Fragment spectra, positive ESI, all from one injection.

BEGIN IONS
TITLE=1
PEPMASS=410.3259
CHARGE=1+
410.3214 102 C24H44NO4+ precursor
375.2865 136 C24H39O3+ (H2O + NH3 lost)
359.2817 33
358.2821 248
357.2776 999 C24H37O2+ (2 H2O + NH3 lost)
321.2559 30
247.1693 43
215.1784 57 C16H23+
195.1325 34
175.1468 39
163.1479 32
149.1299 32
135.1175 34
121.1006 32
END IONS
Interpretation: ChenoDeoxyCholic acid, CC(CCC(=O)O)C1CCC2C3C(O)CC4CC(O)CCC4(C)C3CCC12C or a close isomer (C24H40O4, [M+NH4]+). Class: Steroids and steroid derivatives. RT = 6.8 min.
Chance of each structure for C24H40O4 [M+NH4]+: Deoxycholic acid, CC(CCC(=O)O)C1CCC2C3CCC4CC(O)CCC4(C)C3CC(O)C12C: 0.30; ChenoDeoxyCholic acid, CC(CCC(=O)O)C1CCC2C3C(O)CC4CC(O)CCC4(C)C3CCC12C: 0.11; Hyodeoxycholic acid, CC(CCC(=O)O)C1CCC2C3CC(O)C4CC(O)CCC4(C)C3CCC12C: 0.09; 11beta,12beta-Dihydroxy-5beta-cholan-24-oic Acid, CC(CCC(=O)O)C1CCC2C3CCC4CCCCC4(C)C3C(O)C(O)C12C: 0.05; CC(CCC(=O)O)C1CCC2C3CCC4CC(O)CCC4(C)C3C(O)CC12C: 0.05; none of these: 0.40

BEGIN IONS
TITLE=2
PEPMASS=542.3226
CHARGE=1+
542.3235 999 C28H49NO7P+ precursor
540.2712 62
539.3360 34
538.8388 27
525.3120 46
524.3052 57 C28H47NO6P+ (H2O lost)
523.3463 32
498.4969 56
487.3371 38
473.3822 27
439.2961 29 C25H44O4P+
299.0936 32
258.1046 35
251.1218 27
247.1626 30
231.1672 27
184.0720 696 C5H15NO4P+
181.0290 35
127.0374 26
124.9987 87 C2H6O4P+
104.1068 157 C5H14NO+
86.0966 32 C5H12N+
END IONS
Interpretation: Level 3: LPC 20:5 | C28H48NO7P | [M+H]+. RT = 6.9 min

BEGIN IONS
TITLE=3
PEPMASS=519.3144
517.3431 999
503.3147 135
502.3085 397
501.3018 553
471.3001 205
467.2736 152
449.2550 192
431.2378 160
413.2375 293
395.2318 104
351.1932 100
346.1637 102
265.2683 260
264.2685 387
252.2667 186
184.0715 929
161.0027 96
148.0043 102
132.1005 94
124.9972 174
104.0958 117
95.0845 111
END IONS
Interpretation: Unknown. RT = 6.9 min

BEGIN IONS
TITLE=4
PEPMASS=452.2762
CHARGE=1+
452.2762 999 C21H43NO7P+ precursor
435.2659 44
434.2631 241 C21H41NO6P+ (H2O lost)
391.2230 53 C19H36O6P+ (C2H7NO lost)
312.2611 203
311.2561 936 C19H35O3+
280.2605 82 C18H34NO+
237.2184 34
216.0620 62
155.0091 41 C3H8O5P+
END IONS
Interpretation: [M+H]+ of LPE 16:1, C21H42NO7P (rule-based lipid annotation). Double-bond position and branching are not determined. RT = 6.9 min

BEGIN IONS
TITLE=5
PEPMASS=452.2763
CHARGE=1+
452.2759 840 C21H43NO7P+ precursor
435.2680 45
434.2641 228 C21H41NO6P+ (H2O lost)
391.2246 67 C19H36O6P+ (C2H7NO lost)
312.2607 134
311.2582 999 C19H35O3+
280.2600 75 C18H34NO+
216.0619 37
155.0093 32
104.1061 44
END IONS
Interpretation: Lipid: LPE 16:1 (C21H42NO7P, [M+H]+). RT = 6.9 min

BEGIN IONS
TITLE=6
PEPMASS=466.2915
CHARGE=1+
466.2973 534
464.2073 98
449.3277 224
448.3257 941
432.3049 87
431.3173 295
430.3126 999
382.3111 108
381.2284 209
339.2691 184
326.2758 140
325.2739 508 C20H37O3+
321.2549 133 C17H38O3P+
311.2597 284
199.1457 99 C15H19+
187.1465 121 C14H19+
174.0956 99
159.1149 87 C12H15+
145.1019 86
133.1009 112 C10H13+
92.0532 112
75.0275 229
END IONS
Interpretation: Level 3: LPE 17:1 | C22H44NO7P | [M+H]+. RT = 7.0 min

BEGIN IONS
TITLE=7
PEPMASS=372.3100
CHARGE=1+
372.3091 999 C21H42NO4+ precursor
357.2755 103
356.2736 14 C20H38NO4+ (CH4 lost)
352.2249 20
337.2856 20
314.2485 14
313.2335 72 C18H33O4+ (C3H9N lost)
303.1126 13
295.2596 12
261.7228 21
211.2041 36 C14H27O+
180.0983 14
175.1276 12
170.1121 17
145.1235 12
135.1173 14 C10H15+
133.1026 14
109.0978 14
95.0855 21 C7H11+
85.1004 12
85.0283 337 C4H5O2+
83.0885 14
END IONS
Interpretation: The ion is C21H42NO4+. Class: Fatty Acyls. RT = 7.1 min

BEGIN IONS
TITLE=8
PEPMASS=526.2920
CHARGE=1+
526.2921 308 C27H45NO7P+ precursor
524.2724 97
386.2765 236
385.2729 999 C25H37O3+
184.0699 41
133.0992 35
119.0835 41 C9H11+
117.0700 32
93.0684 33
END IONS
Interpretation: Fragments are those of a lysophosphatidylethanolamine. Mass fits LPE 22:6, C27H44NO7P, as [M+H]+. RT = 7.1 min

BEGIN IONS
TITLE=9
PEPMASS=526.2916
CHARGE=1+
526.2913 247 C27H45NO7P+ precursor
524.2707 53
386.2765 210
385.2722 999 C25H37O3+
93.0697 30
END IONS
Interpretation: lysophosphatidylethanolamine; LPE 22:6; C27H44NO7P; [M+H]+. Double-bond position and branching are not determined. RT = 7.1 min

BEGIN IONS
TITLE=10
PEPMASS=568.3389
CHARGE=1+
568.3384 506 C30H51NO7P+ precursor
566.3210 254
507.2462 84
185.0750 53
184.0718 999 C5H15NO4P+
146.9803 81
124.9994 63 C2H6O4P+
END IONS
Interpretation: The ion is C30H51NO7P+. Class: Glycerophospholipids. RT = 7.2 min

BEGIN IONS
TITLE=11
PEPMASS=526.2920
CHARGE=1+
526.2918 999 C27H45NO7P+ precursor
524.2761 201
509.2867 51
508.2809 183 C27H43NO6P+ (H2O lost)
482.2343 29
481.2290 102 C25H38O7P+ (C2H7N lost)
387.2783 20
386.2749 91
385.2722 405 C25H37O3+
355.2780 20
354.2761 41
311.2393 35
216.0597 37 C5H15NO6P+
173.0215 31
171.1150 26 C13H15+
170.1065 19
157.1006 26 C12H13+
145.1004 27 C11H13+
133.1014 19 C10H13+
131.0867 22
119.0856 36 C9H11+
93.0703 19 C7H9+
END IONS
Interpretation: lysophosphatidylethanolamine; LPE 22:6; C27H44NO7P; [M+H]+. RT = 7.2 min

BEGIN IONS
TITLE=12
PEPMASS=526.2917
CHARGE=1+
526.2919 999 C27H45NO7P+ precursor
524.2734 137
523.3466 26
509.2850 57
508.2832 205 C27H43NO6P+ (H2O lost)
483.2451 21 C25H40O7P+ (C2H5N lost)
481.2329 69 C25H38O7P+ (C2H7N lost)
465.2356 17 C25H38O6P+ (C2H7NO lost)
386.2747 76
385.2720 356 C25H37O3+
355.2796 18
354.2761 39
311.2347 15
293.2279 17
216.0612 28 C5H15NO6P+
198.0512 17 C5H13NO5P+
184.0718 29 C5H15NO4P+
173.0182 19 C3H10O6P+
155.0084 14 C3H8O5P+
142.0284 18
133.1011 24 C10H13+
131.0834 29 C10H11+
END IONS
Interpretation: The ion is C27H45NO7P+. Class: Glycerophospholipids. RT = 7.2 min

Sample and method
Sample origin: Mus musculus
Instrument: maXis
Preparation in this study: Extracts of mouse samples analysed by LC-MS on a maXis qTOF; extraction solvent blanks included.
Model: MUP-uPA
Genotype: wild type
Title: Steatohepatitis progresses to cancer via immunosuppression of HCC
